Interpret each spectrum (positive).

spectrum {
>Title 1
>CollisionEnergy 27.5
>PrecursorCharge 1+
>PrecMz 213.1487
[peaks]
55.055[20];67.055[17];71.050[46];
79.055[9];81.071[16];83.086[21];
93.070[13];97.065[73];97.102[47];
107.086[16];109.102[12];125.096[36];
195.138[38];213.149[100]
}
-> The ion is C12H21O3+. (p = 1.00).
Fragment ions: 213.149 = precursor | 195.138 = C12H19O2+ (loss of H2O) | 125.096 = C8H13O+ (loss of C4H8O2) | 109.102 = C8H13+ (loss of C4H8O3) | 107.086 = C8H11+ (loss of C4H10O3) | 97.102 = C7H13+ (loss of C5H8O3) | 97.065 = C6H9O+ (loss of C6H12O2) | 93.070 = C7H9+ (loss of C5H12O3) | 83.086 = C6H11+ (loss of C6H10O3) | 81.071 = C6H9+ (loss of C6H12O3) | 79.055 = C6H7+ (loss of C6H14O3) | 71.050 = C4H7O+ (loss of C8H14O2) | 67.055 = C5H7+ (loss of C7H14O3) | 55.055 = C4H7+ (loss of C8H14O3)

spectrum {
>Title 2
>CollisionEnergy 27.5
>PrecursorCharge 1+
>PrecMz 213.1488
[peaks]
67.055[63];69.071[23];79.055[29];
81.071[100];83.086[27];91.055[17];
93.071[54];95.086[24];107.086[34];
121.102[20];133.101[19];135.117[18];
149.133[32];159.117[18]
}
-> The ion is C12H21O3+. (p = 1.00).
Fragment ions: 159.117 = C12H15+ (loss of 3 H2O) | 149.133 = C11H17+ (loss of CH2O2 + H2O) | 135.117 = C10H15+ (loss of C2H6O3) | 133.101 = C10H13+ (loss of C2H8O3) | 121.102 = C9H13+ (loss of C3H8O3) | 107.086 = C8H11+ (loss of C4H10O3) | 95.086 = C7H11+ (loss of C5H10O3) | 93.071 = C7H9+ (loss of C5H12O3) | 91.055 = C7H7+ (loss of C5H14O3) | 83.086 = C6H11+ (loss of C6H10O3) | 81.071 = C6H9+ (loss of C6H12O3) | 79.055 = C6H7+ (loss of C6H14O3) | 69.071 = C5H9+ (loss of C7H12O3) | 67.055 = C5H7+ (loss of C7H14O3)
Chance of each structure for C12H22O4 [M+H-H2O]+: Dodecanedioic acid, O=C(O)CCCCCCCCCCC(=O)O (13%) | none of these (87%)

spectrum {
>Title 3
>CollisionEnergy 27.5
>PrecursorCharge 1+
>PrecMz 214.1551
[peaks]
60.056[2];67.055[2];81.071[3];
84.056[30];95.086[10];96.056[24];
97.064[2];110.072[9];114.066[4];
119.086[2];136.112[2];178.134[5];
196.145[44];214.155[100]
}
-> C10H20N3O2+; most likely C10H19N3O2 as [M+H]+. No structure assigned. (p = 0.92).
Fragment ions: 214.155 = precursor | 196.145 = C10H18N3O+ (loss of H2O) | 178.134 = C10H16N3+ (loss of 2 H2O) | 136.112 = C9H14N+ (loss of CH6N2O2) | 119.086 = C9H11+ (loss of CH9N3O2) | 114.066 = C4H8N3O+ (loss of C6H12O) | 110.072 = C5H8N3+ (loss of C5H12O2) | 96.056 = C4H6N3+ (loss of C6H14O2) | 95.086 = C7H11+ (loss of C3H9N3O2) | 84.056 = C3H6N3+ (loss of C7H14O2) | 81.071 = C6H9+ (loss of C4H11N3O2) | 67.055 = C5H7+ (loss of C5H13N3O2)

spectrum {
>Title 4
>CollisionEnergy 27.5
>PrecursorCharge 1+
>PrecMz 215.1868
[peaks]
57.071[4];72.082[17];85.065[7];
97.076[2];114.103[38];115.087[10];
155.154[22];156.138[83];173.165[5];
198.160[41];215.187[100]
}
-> C10H23N4O+; most likely C10H22N4O as [M+H]+. No structure assigned. (p = 0.99).
Fragment ions: 215.187 = precursor | 198.160 = C10H20N3O+ (loss of NH3) | 173.165 = C9H21N2O+ (loss of CH2N2) | 156.138 = C9H18NO+ (loss of CH5N3) | 155.154 = C9H19N2+ (loss of CH4N2O) | 115.087 = C5H11N2O+ (loss of C5H12N2) | 114.103 = C5H12N3+ (loss of C5H11NO) | 85.065 = C5H9O+ (loss of C5H14N4) | 72.082 = C4H10N+ (loss of C6H13N3O) | 57.071 = C4H9+ (loss of C6H14N4O)
Chance of each structure for C10H22N4O [M+H]+: CC(C)CC(=O)NCCCCNC(=N)N (in silico) (10%) | N-[4-(diaminomethylideneamino)butyl]pentanamide, CCCCC(=O)NCCCCNC(=N)N (in silico) (3%) | none of these (87%)

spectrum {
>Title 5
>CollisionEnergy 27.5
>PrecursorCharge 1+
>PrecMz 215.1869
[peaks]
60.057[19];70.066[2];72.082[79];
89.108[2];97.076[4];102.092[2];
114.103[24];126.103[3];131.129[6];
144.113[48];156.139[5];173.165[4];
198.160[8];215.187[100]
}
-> C10H23N4O+; most likely C10H22N4O as [M+H]+. No structure assigned. (p = 0.98).
Fragment ions: 215.187 = precursor | 198.160 = C10H20N3O+ (loss of NH3) | 173.165 = C9H21N2O+ (loss of CH2N2) | 156.139 = C9H18NO+ (loss of CH5N3) | 144.113 = C6H14N3O+ (loss of C4H9N) | 131.129 = C5H15N4+ (loss of C5H8O) | 126.103 = C6H12N3+ (loss of C4H11NO) | 114.103 = C5H12N3+ (loss of C5H11NO) | 97.076 = C5H9N2+ (loss of C5H14N2O) | 72.082 = C4H10N+ (loss of C6H13N3O)

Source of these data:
Source given for the study: Selaginella moellendorffii
MS platform: Q Exactive
Dataset: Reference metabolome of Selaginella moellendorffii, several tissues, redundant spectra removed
